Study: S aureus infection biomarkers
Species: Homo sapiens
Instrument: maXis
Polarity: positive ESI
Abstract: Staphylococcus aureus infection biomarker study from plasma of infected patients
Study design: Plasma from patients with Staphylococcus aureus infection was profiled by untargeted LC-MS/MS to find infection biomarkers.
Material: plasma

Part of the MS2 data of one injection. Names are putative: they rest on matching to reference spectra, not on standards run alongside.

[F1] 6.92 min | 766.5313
89.0589 154
121.0661 50
131.0695 33
133.0854 526
134.0887 30
147.0789 134 C10H11O+
149.0949 50 C10H13O+
163.1080 46
165.0917 155
175.0968 66
177.1120 213
184.0725 999 C5H15NO4P+
185.0768 95
186.0750 30
191.1097 97
193.1217 29
207.1396 36
209.1136 94
211.1302 76 C12H19O3+
221.1371 86
247.2040 539 C17H27O+
248.2091 96
255.1581 41 C14H23O4+
261.2184 30
265.1649 57
273.2219 80
283.1776 41
289.2471 40
291.2317 683 C19H31O2+
292.2330 151
317.2421 58
335.2572 73 C21H35O3+
749.5054 108 C43H74O8P+ loss of NH3
750.5026 71 C42H73NO8P+ loss of CH4
751.5088 34
766.5319 218 C43H77NO8P+ precursor
Assignment: Level 4: C43H77NO8P+.

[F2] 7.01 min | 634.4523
89.0590 109 C4H9O2+
121.0637 245 C8H9O+
122.0661 26
133.0846 503 C6H13O3+
134.0880 36
135.0792 76 C9H11O+
147.0792 165 C10H11O+
148.0824 26
149.0940 85
163.1113 84 C11H15O+
165.0903 267 C10H13O2+
166.0961 31
177.1117 243 C8H17O4+
191.1047 70 C12H15O2+
193.1213 50 C12H17O2+
207.1386 29
209.1166 151 C12H17O3+
211.1302 50 C12H19O3+
221.1386 80
235.1325 36
245.1903 22
247.2042 999 C17H27O+
248.2075 162
253.1419 27
265.1630 24
273.2190 75 C19H29O+
289.2522 34
291.2304 989 C19H31O2+
292.2339 194
317.2439 34
335.2565 110 C21H35O3+
336.2575 21
491.2846 64 C24H43O10+ loss of C9H21N
617.4268 135
618.4276 66
634.4528 81 C33H64NO10+ precursor
Assignment: Formula C33H60O10, ion [M+NH4]+. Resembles Nonoxynol-9 (C(COCCOCCOCCOc1ccc(CCCCCCCCC)cc1)OCCOCCOCCOCCOCCO) but not peak for peak; possibly an isomer.

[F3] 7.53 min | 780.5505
86.0963 43 C5H12N+
146.9806 777 C2H5NaO4P+
164.9922 37
184.0722 999
185.0755 28
239.2377 24
441.2351 21
465.2396 29
478.3302 22
575.5034 158
576.5049 78
577.5153 135
578.5217 29
597.4837 367
598.4881 180
599.4981 175
600.5053 58
721.4780 275 C39H71NaO8P+ loss of C3H9N
722.4813 134
723.4931 144
724.4919 51
780.5493 253 C42H80NNaO8P+ precursor
Assignment: Ion formula C42H80NNaO8P+; adduct and structure open. Likely class: Glycerophospholipids. Estimated probability 0.98.

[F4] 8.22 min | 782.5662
86.0961 21
146.9808 389 C2H5NaO4P+
184.0724 999
185.0751 30
575.5025 52
576.5067 25
577.5176 97 C37H69O4+
578.5215 36
597.4854 122
598.4874 54
599.5000 157
600.5040 61
721.4778 92
722.4808 39
723.4929 136 C39H73NaO8P+ loss of C3H9N
724.4964 58
780.5510 112
782.5659 178 C42H82NNaO8P+ precursor
Assignment: Ion formula C42H82NNaO8P+; adduct and structure open. Likely class: Glycerophospholipids. Estimated probability 0.97.

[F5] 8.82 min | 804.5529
86.0970 37
146.9808 595 C2H5NaO4P+
164.9917 25
184.0724 999
185.0763 44
284.0028 22
313.2734 68 C19H37O3+
441.2388 23
489.2382 24
599.5037 109
600.5077 42
601.5186 68
602.5279 22
603.5381 34
619.4678 26
621.4858 557 C41H65O4+ loss of C3H15NNaO4P
622.4900 254
623.4983 162
624.5052 41
625.5195 78
745.4779 309 C41H71NaO8P+ loss of C3H9N
746.4843 119
747.4919 108
748.4927 31
749.5086 50
804.5555 275 C44H80NNaO8P+ precursor
Assignment: Ion formula C44H80NNaO8P+; adduct and structure open. Likely class: Glycerophospholipids. Estimated probability 0.98.

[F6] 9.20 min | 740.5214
105.0702 27
109.1005 23
117.0701 31
119.0830 50
123.1150 20
131.0821 24
137.1296 21
143.0848 27
146.0262 24
147.1189 23
157.1014 22
173.0191 21
175.1459 21
184.0721 999 C5H15NO4P+
185.0763 63
189.1247 21
189.1734 21
203.1774 55 C15H23+
204.1817 25
221.1447 21
239.2358 61 C16H31O+
269.2211 50
282.2794 42
287.2388 23
299.0622 25
313.2730 346 C19H37O3+
314.2710 109
330.2783 39
361.2647 39
367.2737 24
599.4274 21
599.5024 545 C39H67O4+ loss of C2H8NO4P
600.5039 235
601.4778 22
601.5313 74
603.5142 25
Assignment: Ion formula C41H75NO8P+; adduct and structure open. Likely class: Glycerophospholipids. Estimated probability 1.00.

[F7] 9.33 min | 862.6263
184.0717 68
252.2675 87 C17H34N+
256.2609 22 C16H34NO+
264.2675 999 C18H34N+
265.2707 169
282.2784 141 C18H36NO+
283.2821 25
490.4964 31 C33H64NO+
502.4999 90
503.5017 35
504.5100 30
520.5079 380 C34H66NO2+
521.5113 152
522.5108 24
844.6119 39 C46H86NO12+ loss of H2O
845.6253 35
Assignment: Lipid Hex2Cer 18:1;O2/16:0 (C46H87NO13, [M+H]+), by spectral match.

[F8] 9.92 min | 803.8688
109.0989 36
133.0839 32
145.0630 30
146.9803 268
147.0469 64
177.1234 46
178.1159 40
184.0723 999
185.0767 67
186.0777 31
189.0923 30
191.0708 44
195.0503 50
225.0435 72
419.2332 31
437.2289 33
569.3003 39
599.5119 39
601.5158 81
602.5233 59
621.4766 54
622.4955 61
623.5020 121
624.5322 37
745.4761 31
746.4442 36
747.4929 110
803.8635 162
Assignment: No annotation.

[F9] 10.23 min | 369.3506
93.0690 77 C7H9+
95.0846 249 C7H11+
97.1027 47
105.0694 421 C8H9+
107.0837 129
109.1011 279 C8H13+
119.0859 162
121.0999 223 C9H13+
131.0867 83
133.1007 266 C10H13+
134.1032 55
135.1171 349
137.1296 53
147.1159 999 C11H15+
148.1199 148
149.1325 194 C11H17+
159.1179 172
161.1312 670 C12H17+
162.1312 51
163.1496 140
173.1307 140 C13H17+ loss of C14H28
175.1461 256 C13H19+ loss of C14H26
177.1649 51
179.1773 50 C13H23+ loss of C14H22
187.1467 133 C14H19+ loss of C13H26
189.1639 103
201.1601 145
203.1786 59 C15H23+ loss of C12H22
215.1784 173 C16H23+ loss of C11H22
217.1950 59 C16H25+ loss of C11H20
219.2085 64 C16H27+ loss of C11H18
229.1961 120
243.2052 75
247.2427 72
259.2389 72 C19H31+ loss of C8H14
369.3474 230 C27H45+ precursor
Assignment: Ion formula C27H45+; adduct and structure open. Likely class: Steroids and steroid derivatives. Estimated probability 1.00.

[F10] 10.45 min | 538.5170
252.2679 185 C17H34N+
256.2660 25
264.2008 28
264.2672 999 C18H34N+
265.2698 288
282.2780 279 C18H36NO+
283.2824 65
Assignment: Cer 18:1;O2/16:0, C34H67NO3, [M+H]+; ceramide by its class-specific fragments.

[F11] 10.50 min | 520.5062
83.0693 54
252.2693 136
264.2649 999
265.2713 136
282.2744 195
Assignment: Lipid: Cer 18:1;O2/16:0 (C34H67NO3, [M+H-H2O]+).

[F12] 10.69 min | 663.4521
383.1376 128 C22H24O4P+
384.1394 36
439.2001 411 C26H32O4P+
440.2123 72
441.2129 26
495.2070 67
495.2661 999 C30H40O4P+ loss of C12H24
496.2666 364
497.2703 72
551.3275 519 C34H48O4P+ loss of C8H16
552.3301 171
553.3351 31
607.3837 204
608.3890 87
609.3961 37
663.4506 64 C42H64O4P+ precursor
Assignment: Neutral formula C42H63O4P ([M+H]+); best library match Tris(2,4-di-tert-butylphenyl)phosphate, SMILES CC(C)(C)c1ccc(OP(=O)(Oc2ccc(C(C)(C)C)cc2C(C)(C)C)Oc2ccc(C(C)(C)C)cc2C(C)(C)C)c(C(C)(C)C)c1.
